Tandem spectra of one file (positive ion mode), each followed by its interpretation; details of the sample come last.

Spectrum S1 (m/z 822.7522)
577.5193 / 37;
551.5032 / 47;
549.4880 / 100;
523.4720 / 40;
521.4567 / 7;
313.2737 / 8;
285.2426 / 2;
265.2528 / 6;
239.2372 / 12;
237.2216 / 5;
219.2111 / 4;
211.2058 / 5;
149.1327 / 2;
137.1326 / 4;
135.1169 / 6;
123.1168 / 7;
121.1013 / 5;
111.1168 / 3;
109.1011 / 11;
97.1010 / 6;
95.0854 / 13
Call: triacylglycerol; TG 48:1; C51H96O6; [M+NH4]+. Retention time: 4239 s.
Assigned peaks: 577.5193 C37H69O4+; 551.5032 C35H67O4+; 549.4880 C35H65O4+; 523.4720 C33H63O4+; 521.4567 C33H61O4+; 313.2737 C19H37O3+; 265.2528 C18H33O+; 239.2372 C16H31O+; 237.2216 C16H29O+; 211.2058 C14H27O+; 137.1326 C10H17+; 135.1169 C10H15+; 123.1168 C9H15+; 121.1013 C9H13+; 109.1011 C8H13+; 97.1010 C7H13+; 95.0854 C7H11+

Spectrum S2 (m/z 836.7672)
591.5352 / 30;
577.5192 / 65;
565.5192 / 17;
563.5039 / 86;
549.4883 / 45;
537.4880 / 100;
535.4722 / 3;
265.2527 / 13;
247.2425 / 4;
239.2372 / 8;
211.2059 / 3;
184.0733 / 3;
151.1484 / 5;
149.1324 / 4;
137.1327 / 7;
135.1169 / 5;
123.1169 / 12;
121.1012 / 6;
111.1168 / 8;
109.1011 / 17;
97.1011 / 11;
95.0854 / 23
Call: Level 3: TG 49:1 | C52H98O6 | [M+NH4]+. Retention time: 4240 s.
Assigned peaks: 591.5352 C38H71O4+; 577.5192 C37H69O4+; 565.5192 C36H69O4+; 563.5039 C36H67O4+; 549.4883 C35H65O4+; 537.4880 C34H65O4+; 265.2527 C18H33O+; 247.2425 C18H31+; 239.2372 C16H31O+; 151.1484 C11H19+; 137.1327 C10H17+; 135.1169 C10H15+; 123.1169 C9H15+; 121.1012 C9H13+; 111.1168 C8H15+; 109.1011 C8H13+; 97.1011 C7H13+; 95.0854 C7H11+

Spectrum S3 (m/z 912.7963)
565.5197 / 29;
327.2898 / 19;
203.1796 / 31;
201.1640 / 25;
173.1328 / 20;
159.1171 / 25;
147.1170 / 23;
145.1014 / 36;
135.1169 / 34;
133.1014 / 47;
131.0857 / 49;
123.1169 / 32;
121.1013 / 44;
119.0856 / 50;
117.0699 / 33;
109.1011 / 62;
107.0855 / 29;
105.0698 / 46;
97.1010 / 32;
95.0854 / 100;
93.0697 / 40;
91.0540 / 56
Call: [M+NH4]+ of TG 55:5, C58H102O6 (rule-based lipid annotation). Retention time: 4245 s.
Assigned peaks: 565.5197 C36H69O4+; 327.2898 C20H39O3+; 203.1796 C15H23+; 201.1640 C15H21+; 173.1328 C13H17+; 159.1171 C12H15+; 147.1170 C11H15+; 145.1014 C11H13+; 135.1169 C10H15+; 133.1014 C10H13+; 131.0857 C10H11+; 123.1169 C9H15+; 121.1013 C9H13+; 119.0856 C9H11+; 117.0699 C9H9+; 109.1011 C8H13+; 107.0855 C8H11+; 105.0698 C8H9+; 97.1010 C7H13+; 95.0854 C7H11+; 93.0697 C7H9+; 91.0540 C7H7+

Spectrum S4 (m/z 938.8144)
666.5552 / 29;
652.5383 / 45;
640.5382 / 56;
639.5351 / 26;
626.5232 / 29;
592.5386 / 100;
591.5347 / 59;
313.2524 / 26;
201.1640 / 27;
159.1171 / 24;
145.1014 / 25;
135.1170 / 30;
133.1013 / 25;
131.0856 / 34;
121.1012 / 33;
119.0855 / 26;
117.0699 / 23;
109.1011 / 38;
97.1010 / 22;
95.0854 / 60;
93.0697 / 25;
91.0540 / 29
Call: triacylglycerol; TG 57:6; C60H104O6; [M+NH4]+. Retention time: 4248 s.
Assigned peaks: 639.5351 C42H71O4+; 591.5347 C38H71O4+; 313.2524 C22H33O+; 201.1640 C15H21+; 159.1171 C12H15+; 145.1014 C11H13+; 135.1170 C10H15+; 133.1013 C10H13+; 131.0856 C10H11+; 121.1012 C9H13+; 119.0855 C9H11+; 117.0699 C9H9+; 109.1011 C8H13+; 97.1010 C7H13+; 95.0854 C7H11+; 93.0697 C7H9+; 91.0540 C7H7+

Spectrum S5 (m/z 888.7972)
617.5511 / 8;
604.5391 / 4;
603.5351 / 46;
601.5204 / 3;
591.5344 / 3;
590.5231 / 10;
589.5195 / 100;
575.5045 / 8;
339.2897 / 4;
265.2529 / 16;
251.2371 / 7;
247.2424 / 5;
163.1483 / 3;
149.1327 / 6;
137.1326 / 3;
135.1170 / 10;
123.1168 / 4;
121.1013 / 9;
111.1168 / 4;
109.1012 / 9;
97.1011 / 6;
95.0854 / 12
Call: triacylglycerol; TG 53:3; C56H102O6; [M+NH4]+. Retention time: 4251 s.
Assigned peaks: 617.5511 C40H73O4+; 603.5351 C39H71O4+; 589.5195 C38H69O4+; 575.5045 C37H67O4+; 339.2897 C21H39O3+; 265.2529 C18H33O+; 251.2371 C17H31O+; 247.2424 C18H31+; 149.1327 C11H17+; 135.1170 C10H15+; 123.1168 C9H15+; 121.1013 C9H13+; 111.1168 C8H15+; 109.1012 C8H13+; 97.1011 C7H13+; 95.0854 C7H11+

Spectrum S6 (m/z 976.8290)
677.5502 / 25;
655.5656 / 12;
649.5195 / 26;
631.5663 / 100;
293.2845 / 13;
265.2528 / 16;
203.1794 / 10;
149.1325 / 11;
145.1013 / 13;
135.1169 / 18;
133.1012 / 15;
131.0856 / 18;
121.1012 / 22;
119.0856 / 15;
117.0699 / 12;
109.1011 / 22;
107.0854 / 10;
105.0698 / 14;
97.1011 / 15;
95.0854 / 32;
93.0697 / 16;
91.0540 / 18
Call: Lipid: TG 60:8 (C63H106O6, [M+NH4]+). Retention time: 4257 s.
Assigned peaks: 677.5502 C45H73O4+; 655.5656 C43H75O4+; 649.5195 C43H69O4+; 631.5663 C41H75O4+; 293.2845 C20H37O+; 265.2528 C18H33O+; 203.1794 C15H23+; 149.1325 C11H17+; 145.1013 C11H13+; 135.1169 C10H15+; 133.1012 C10H13+; 131.0856 C10H11+; 121.1012 C9H13+; 119.0856 C9H11+; 117.0699 C9H9+; 109.1011 C8H13+; 107.0854 C8H11+; 105.0698 C8H9+; 97.1011 C7H13+; 95.0854 C7H11+; 93.0697 C7H9+; 91.0540 C7H7+

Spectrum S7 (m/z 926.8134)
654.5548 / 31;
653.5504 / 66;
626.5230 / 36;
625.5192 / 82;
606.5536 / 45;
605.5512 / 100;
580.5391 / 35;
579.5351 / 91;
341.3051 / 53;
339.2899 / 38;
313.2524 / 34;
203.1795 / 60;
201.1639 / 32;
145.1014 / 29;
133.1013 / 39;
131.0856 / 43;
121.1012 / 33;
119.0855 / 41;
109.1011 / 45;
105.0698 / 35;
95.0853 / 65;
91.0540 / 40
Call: triacylglycerol; TG 56:5; C59H104O6; [M+NH4]+. Retention time: 4269 s.
Assigned peaks: 653.5504 C43H73O4+; 625.5192 C41H69O4+; 605.5512 C39H73O4+; 579.5351 C37H71O4+; 341.3051 C21H41O3+; 339.2899 C21H39O3+; 313.2524 C22H33O+; 203.1795 C15H23+; 201.1639 C15H21+; 145.1014 C11H13+; 133.1013 C10H13+; 131.0856 C10H11+; 121.1012 C9H13+; 119.0855 C9H11+; 109.1011 C8H13+; 105.0698 C8H9+; 95.0853 C7H11+; 91.0540 C7H7+

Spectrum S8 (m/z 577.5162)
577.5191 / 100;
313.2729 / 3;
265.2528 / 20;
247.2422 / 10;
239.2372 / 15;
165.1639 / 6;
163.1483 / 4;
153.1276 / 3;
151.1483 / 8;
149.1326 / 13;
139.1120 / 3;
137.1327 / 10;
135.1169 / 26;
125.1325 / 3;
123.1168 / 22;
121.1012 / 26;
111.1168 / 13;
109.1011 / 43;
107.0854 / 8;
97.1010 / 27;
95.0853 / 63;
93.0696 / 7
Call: Composition C37H69O4+; not identified further. (p = 1.00). Retention time: 4284 s.
Assigned peaks: 577.5191 C37H69O4+ (precursor); 313.2729 C19H37O3+; 265.2528 C18H33O+; 247.2422 C18H31+; 239.2372 C16H31O+; 165.1639 C12H21+; 163.1483 C12H19+; 153.1276 C10H17O+; 151.1483 C11H19+; 149.1326 C11H17+; 139.1120 C9H15O+; 137.1327 C10H17+; 135.1169 C10H15+; 125.1325 C9H17+; 123.1168 C9H15+; 121.1012 C9H13+; 111.1168 C8H15+; 109.1011 C8H13+; 107.0854 C8H11+; 97.1010 C7H13+; 95.0853 C7H11+; 93.0696 C7H9+

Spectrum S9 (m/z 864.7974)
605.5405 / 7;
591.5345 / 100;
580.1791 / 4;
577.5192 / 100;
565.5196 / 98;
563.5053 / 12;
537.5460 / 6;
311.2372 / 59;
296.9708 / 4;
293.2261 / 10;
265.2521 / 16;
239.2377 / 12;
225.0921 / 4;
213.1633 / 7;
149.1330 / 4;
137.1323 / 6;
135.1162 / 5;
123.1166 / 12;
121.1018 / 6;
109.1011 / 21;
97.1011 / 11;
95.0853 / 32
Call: Lipid: TG 51:1 (C54H102O6, [M+NH4]+). Retention time: 4284 s.
Assigned peaks: 591.5345 C38H71O4+; 577.5192 C37H69O4+; 565.5196 C36H69O4+; 563.5053 C36H67O4+; 311.2372 C22H31O+; 293.2261 C22H29+; 265.2521 C18H33O+; 239.2377 C16H31O+; 213.1633 C16H21+; 149.1330 C11H17+; 137.1323 C10H17+; 135.1162 C10H15+; 123.1166 C9H15+; 121.1018 C9H13+; 109.1011 C8H13+; 97.1011 C7H13+; 95.0853 C7H11+

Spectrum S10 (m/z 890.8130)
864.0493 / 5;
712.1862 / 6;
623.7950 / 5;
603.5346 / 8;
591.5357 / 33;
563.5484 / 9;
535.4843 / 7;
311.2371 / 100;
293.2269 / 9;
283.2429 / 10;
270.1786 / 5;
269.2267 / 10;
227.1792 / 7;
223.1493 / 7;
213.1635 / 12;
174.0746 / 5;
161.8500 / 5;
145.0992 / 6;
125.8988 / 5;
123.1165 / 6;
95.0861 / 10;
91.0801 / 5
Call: [M+NH4]+ of TG 53:2, C56H104O6 (rule-based lipid annotation). Retention time: 4287 s.
Assigned peaks: 603.5346 C39H71O4+; 591.5357 C38H71O4+; 311.2371 C22H31O+; 293.2269 C22H29+; 283.2429 C21H31+; 269.2267 C20H29+; 227.1792 C17H23+; 223.1493 C17H19+; 213.1635 C16H21+; 123.1165 C9H15+; 95.0861 C7H11+

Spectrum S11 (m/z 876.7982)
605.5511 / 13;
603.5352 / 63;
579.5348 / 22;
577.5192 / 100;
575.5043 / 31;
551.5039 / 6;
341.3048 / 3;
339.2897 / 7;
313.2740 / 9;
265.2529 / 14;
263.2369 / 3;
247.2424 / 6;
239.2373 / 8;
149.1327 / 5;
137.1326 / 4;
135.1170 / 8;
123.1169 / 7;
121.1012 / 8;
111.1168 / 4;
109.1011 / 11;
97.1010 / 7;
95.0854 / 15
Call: Lipid: TG 52:2 (C55H102O6, [M+NH4]+). Retention time: 4289 s.
Assigned peaks: 605.5511 C39H73O4+; 603.5352 C39H71O4+; 579.5348 C37H71O4+; 577.5192 C37H69O4+; 575.5043 C37H67O4+; 551.5039 C35H67O4+; 339.2897 C21H39O3+; 313.2740 C19H37O3+; 265.2529 C18H33O+; 247.2424 C18H31+; 239.2373 C16H31O+; 149.1327 C11H17+; 137.1326 C10H17+; 135.1170 C10H15+; 123.1169 C9H15+; 121.1012 C9H13+; 109.1011 C8H13+; 97.1010 C7H13+; 95.0854 C7H11+

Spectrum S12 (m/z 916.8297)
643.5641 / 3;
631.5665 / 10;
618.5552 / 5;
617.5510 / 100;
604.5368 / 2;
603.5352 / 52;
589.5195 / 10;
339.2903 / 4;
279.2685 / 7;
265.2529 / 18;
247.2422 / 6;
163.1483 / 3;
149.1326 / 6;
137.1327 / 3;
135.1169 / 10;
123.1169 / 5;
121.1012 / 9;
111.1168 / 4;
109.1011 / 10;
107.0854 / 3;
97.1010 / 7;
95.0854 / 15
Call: [M+NH4]+ of TG 55:3, C58H106O6 (rule-based lipid annotation). Retention time: 4298 s.
Assigned peaks: 631.5665 C41H75O4+; 617.5510 C40H73O4+; 603.5352 C39H71O4+; 589.5195 C38H69O4+; 279.2685 C19H35O+; 265.2529 C18H33O+; 247.2422 C18H31+; 149.1326 C11H17+; 135.1169 C10H15+; 123.1169 C9H15+; 121.1012 C9H13+; 111.1168 C8H15+; 109.1011 C8H13+; 97.1010 C7H13+; 95.0854 C7H11+

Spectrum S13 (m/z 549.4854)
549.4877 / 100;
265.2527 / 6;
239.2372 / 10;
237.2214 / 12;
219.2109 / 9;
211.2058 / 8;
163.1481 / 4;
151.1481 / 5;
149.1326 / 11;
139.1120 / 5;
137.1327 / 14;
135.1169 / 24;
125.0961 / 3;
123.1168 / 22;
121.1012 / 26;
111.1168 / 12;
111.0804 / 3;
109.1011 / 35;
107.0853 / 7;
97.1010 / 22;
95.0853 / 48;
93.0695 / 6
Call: Composition C35H65O4+; not identified further. (p = 0.99). Retention time: 4306 s.
Assigned peaks: 549.4877 C35H65O4+ (precursor); 265.2527 C18H33O+; 239.2372 C16H31O+; 237.2214 C16H29O+; 219.2109 C16H27+; 211.2058 C14H27O+; 163.1481 C12H19+; 151.1481 C11H19+; 149.1326 C11H17+; 139.1120 C9H15O+; 137.1327 C10H17+; 135.1169 C10H15+; 125.0961 C8H13O+; 123.1168 C9H15+; 121.1012 C9H13+; 111.1168 C8H15+; 111.0804 C7H11O+; 109.1011 C8H13+; 107.0853 C8H11+; 97.1010 C7H13+; 95.0853 C7H11+; 93.0695 C7H9+

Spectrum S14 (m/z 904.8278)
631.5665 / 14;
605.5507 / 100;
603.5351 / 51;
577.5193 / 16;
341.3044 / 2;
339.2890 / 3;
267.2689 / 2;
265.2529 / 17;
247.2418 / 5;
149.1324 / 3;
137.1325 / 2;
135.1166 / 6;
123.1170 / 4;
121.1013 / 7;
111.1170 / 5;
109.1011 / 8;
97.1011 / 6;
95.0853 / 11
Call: triacylglycerol; TG 54:2; C57H106O6; [M+NH4]+. Retention time: 4320 s.
Assigned peaks: 631.5665 C41H75O4+; 605.5507 C39H73O4+; 603.5351 C39H71O4+; 577.5193 C37H69O4+; 265.2529 C18H33O+; 247.2418 C18H31+; 135.1166 C10H15+; 123.1170 C9H15+; 121.1013 C9H13+; 111.1170 C8H15+; 109.1011 C8H13+; 97.1011 C7H13+; 95.0853 C7H11+

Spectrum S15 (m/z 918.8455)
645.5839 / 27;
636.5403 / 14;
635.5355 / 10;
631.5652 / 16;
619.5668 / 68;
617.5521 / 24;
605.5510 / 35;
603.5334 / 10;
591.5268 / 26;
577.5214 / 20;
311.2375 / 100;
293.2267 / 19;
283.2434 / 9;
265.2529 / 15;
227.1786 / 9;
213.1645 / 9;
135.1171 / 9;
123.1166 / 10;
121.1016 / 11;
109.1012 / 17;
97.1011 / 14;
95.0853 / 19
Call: Lipid: TG 55:2 (C58H108O6, [M+NH4]+). Retention time: 4329 s.
Assigned peaks: 645.5839 C42H77O4+; 631.5652 C41H75O4+; 619.5668 C40H75O4+; 617.5521 C40H73O4+; 605.5510 C39H73O4+; 603.5334 C39H71O4+; 577.5214 C37H69O4+; 311.2375 C22H31O+; 293.2267 C22H29+; 283.2434 C21H31+; 265.2529 C18H33O+; 227.1786 C17H23+; 213.1645 C16H21+; 135.1171 C10H15+; 123.1166 C9H15+; 121.1016 C9H13+; 109.1012 C8H13+; 97.1011 C7H13+; 95.0853 C7H11+

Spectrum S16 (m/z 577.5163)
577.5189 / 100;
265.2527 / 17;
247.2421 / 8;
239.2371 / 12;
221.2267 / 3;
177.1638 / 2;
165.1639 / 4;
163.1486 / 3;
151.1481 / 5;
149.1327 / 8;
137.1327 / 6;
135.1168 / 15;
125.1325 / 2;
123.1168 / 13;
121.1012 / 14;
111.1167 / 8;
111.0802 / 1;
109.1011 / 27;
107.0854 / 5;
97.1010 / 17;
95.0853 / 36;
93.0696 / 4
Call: Composition C37H69O4+; not identified further. (p = 1.00). Retention time: 4345 s.
Assigned peaks: 577.5189 C37H69O4+ (precursor); 265.2527 C18H33O+; 247.2421 C18H31+; 239.2371 C16H31O+; 221.2267 C16H29+; 177.1638 C13H21+; 165.1639 C12H21+; 163.1486 C12H19+; 151.1481 C11H19+; 149.1327 C11H17+; 137.1327 C10H17+; 135.1168 C10H15+; 125.1325 C9H17+; 123.1168 C9H15+; 121.1012 C9H13+; 111.1167 C8H15+; 111.0802 C7H11O+; 109.1011 C8H13+; 107.0854 C8H11+; 97.1010 C7H13+; 95.0853 C7H11+; 93.0696 C7H9+

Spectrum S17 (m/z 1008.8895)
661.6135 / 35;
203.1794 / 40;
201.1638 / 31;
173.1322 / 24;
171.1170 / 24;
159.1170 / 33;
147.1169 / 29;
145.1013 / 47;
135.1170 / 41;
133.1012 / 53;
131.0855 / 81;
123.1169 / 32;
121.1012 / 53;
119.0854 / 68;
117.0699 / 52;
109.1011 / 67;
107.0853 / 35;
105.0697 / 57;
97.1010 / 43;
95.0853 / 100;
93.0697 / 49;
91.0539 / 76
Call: Best ion formula, uncertain: C65H118NO6+. Retention time: 4353 s.
Assigned peaks: 661.6135 C43H81O4+; 203.1794 C15H23+; 201.1638 C15H21+; 173.1322 C13H17+; 171.1170 C13H15+; 159.1170 C12H15+; 147.1169 C11H15+; 145.1013 C11H13+; 135.1170 C10H15+; 133.1012 C10H13+; 131.0855 C10H11+; 123.1169 C9H15+; 121.1012 C9H13+; 119.0854 C9H11+; 117.0699 C9H9+; 109.1011 C8H13+; 107.0853 C8H11+; 105.0697 C8H9+; 97.1010 C7H13+; 95.0853 C7H11+; 93.0697 C7H9+; 91.0539 C7H7+

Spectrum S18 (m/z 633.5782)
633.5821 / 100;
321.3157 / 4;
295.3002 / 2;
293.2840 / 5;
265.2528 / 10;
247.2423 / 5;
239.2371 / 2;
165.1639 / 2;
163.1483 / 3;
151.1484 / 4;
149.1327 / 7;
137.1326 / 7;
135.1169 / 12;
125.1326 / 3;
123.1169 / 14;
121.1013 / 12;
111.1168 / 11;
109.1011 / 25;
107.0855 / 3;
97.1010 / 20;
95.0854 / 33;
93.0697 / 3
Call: Best ion formula, uncertain: C41H77O4+. (p = 0.81). Retention time: 4357 s.
Assigned peaks: 633.5821 C41H77O4+ (precursor); 321.3157 C22H41O+; 295.3002 C20H39O+; 293.2840 C20H37O+; 265.2528 C18H33O+; 247.2423 C18H31+; 239.2371 C16H31O+; 165.1639 C12H21+; 163.1483 C12H19+; 151.1484 C11H19+; 149.1327 C11H17+; 137.1326 C10H17+; 135.1169 C10H15+; 125.1326 C9H17+; 123.1169 C9H15+; 121.1013 C9H13+; 111.1168 C8H15+; 109.1011 C8H13+; 107.0855 C8H11+; 97.1010 C7H13+; 95.0854 C7H11+; 93.0697 C7H9+

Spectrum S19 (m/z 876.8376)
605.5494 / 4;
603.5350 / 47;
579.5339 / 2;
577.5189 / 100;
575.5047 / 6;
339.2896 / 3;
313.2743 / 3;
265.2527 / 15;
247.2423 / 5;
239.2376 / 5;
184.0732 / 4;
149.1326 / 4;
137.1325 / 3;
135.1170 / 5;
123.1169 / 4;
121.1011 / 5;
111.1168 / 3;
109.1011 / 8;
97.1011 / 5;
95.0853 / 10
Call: Level 4: C56H106O5 | [M+NH4]+. Retention time: 4363 s.
Assigned peaks: 605.5494 C39H73O4+; 577.5189 C37H69O4+; 265.2527 C18H33O+; 247.2423 C18H31+; 239.2376 C16H31O+; 135.1170 C10H15+; 123.1169 C9H15+; 121.1011 C9H13+; 109.1011 C8H13+; 97.1011 C7H13+; 95.0853 C7H11+

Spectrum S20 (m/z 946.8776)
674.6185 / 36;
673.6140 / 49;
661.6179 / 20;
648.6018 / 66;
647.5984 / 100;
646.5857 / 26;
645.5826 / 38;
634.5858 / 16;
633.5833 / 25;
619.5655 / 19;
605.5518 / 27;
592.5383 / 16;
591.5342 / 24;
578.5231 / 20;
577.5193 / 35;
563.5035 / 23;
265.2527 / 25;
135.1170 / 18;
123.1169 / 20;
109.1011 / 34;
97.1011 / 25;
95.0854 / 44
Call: triacylglycerol; TG 57:2; C60H112O6; [M+NH4]+. Retention time: 4372 s.
Assigned peaks: 674.6185 C44H82O4+•; 673.6140 C44H81O4+; 647.5984 C42H79O4+; 645.5826 C42H77O4+; 633.5833 C41H77O4+; 619.5655 C40H75O4+; 605.5518 C39H73O4+; 591.5342 C38H71O4+; 577.5193 C37H69O4+; 563.5035 C36H67O4+; 265.2527 C18H33O+; 135.1170 C10H15+; 123.1169 C9H15+; 109.1011 C8H13+; 97.1011 C7H13+; 95.0854 C7H11+

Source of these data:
Sample origin: Homo sapiens
Acquired on: LTQ Orbitrap Velos
Treatment: MERS-CoV delta4b mutant infection
Method: lipidomics, positive mode
Material: Calu-3 2B4 cells
Time: 12 hours
Data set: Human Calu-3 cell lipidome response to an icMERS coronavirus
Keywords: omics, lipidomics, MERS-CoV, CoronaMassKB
